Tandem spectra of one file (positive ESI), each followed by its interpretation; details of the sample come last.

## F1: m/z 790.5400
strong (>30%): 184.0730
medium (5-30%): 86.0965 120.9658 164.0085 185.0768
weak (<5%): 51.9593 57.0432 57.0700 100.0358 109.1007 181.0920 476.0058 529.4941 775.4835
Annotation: Precursor ion composition C45H77NO8P+; no structure assigned. Elutes at 11.8 min.
Assigned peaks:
86.0965 C5H12N+
184.0730 C5H15NO4P+

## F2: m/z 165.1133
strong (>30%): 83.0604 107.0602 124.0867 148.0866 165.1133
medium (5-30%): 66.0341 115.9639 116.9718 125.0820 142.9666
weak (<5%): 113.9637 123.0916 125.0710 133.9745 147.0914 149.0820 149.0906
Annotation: The ion is C8H13N4+. Elutes at 11.8 min.
Assigned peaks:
66.0341 C4H4N+ loss of C4H9N3
83.0604 C4H7N2+ loss of C4H6N2
107.0602 C6H7N2+ loss of C2H6N2
124.0867 C6H10N3+ loss of C2H3N
125.0820 C5H9N4+ loss of C3H4
148.0866 C8H10N3+ loss of NH3
165.1133 C8H13N4+ (precursor)

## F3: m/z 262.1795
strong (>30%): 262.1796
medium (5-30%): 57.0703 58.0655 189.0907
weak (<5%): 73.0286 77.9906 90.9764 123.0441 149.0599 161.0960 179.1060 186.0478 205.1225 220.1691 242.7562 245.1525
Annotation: The ion is C16H24NO2+. Elutes at 11.8 min.
Assigned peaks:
57.0703 C4H9+
58.0655 C3H8N+
149.0599 C9H9O2+ loss of C7H15N
161.0960 C11H13O+ loss of C5H11NO
179.1060 C11H15O2+ loss of C5H9N
189.0907 C12H13O2+ loss of C4H11N
245.1525 C16H21O2+ loss of NH3
262.1796 C16H24NO2+ (precursor)

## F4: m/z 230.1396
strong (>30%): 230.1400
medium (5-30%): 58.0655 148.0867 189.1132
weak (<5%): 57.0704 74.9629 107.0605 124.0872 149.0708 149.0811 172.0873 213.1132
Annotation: The ion is C12H16N5+. Class: Diazines. Elutes at 11.8 min.
Assigned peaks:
58.0655 C3H8N+ loss of C9H8N4
107.0605 C6H7N2+ loss of C6H9N3
124.0872 C6H10N3+ loss of C6H6N2
148.0867 C8H10N3+ loss of C4H6N2
149.0811 C7H9N4+ loss of C5H7N
172.0873 C10H10N3+ loss of C2H6N2
189.1132 C10H13N4+ loss of C2H3N
213.1132 C12H13N4+ loss of NH3
230.1400 C12H16N5+ (precursor)

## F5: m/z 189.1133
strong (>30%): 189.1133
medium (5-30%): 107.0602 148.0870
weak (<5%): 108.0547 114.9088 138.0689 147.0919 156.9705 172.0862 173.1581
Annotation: The ion is C10H13N4+. May be an in-source fragment. Elutes at 11.8 min.
Assigned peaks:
107.0602 C6H7N2+ loss of C4H6N2
108.0547 C5H6N3+ loss of C5H7N
147.0919 C9H11N2+ loss of CH2N2
148.0870 C8H10N3+ loss of C2H3N
172.0862 C10H10N3+ loss of NH3
189.1133 C10H13N4+ (precursor)

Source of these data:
Organism or sample type: Mus musculus
MS platform: Q Exactive
Sample metadata: material: uterine cervix; method: C18 reverse phase, positive ESI, Q Exactive; extract: methanol-water (1:1); sex: female
Title: ABX 3D Mouse Plates 17-21
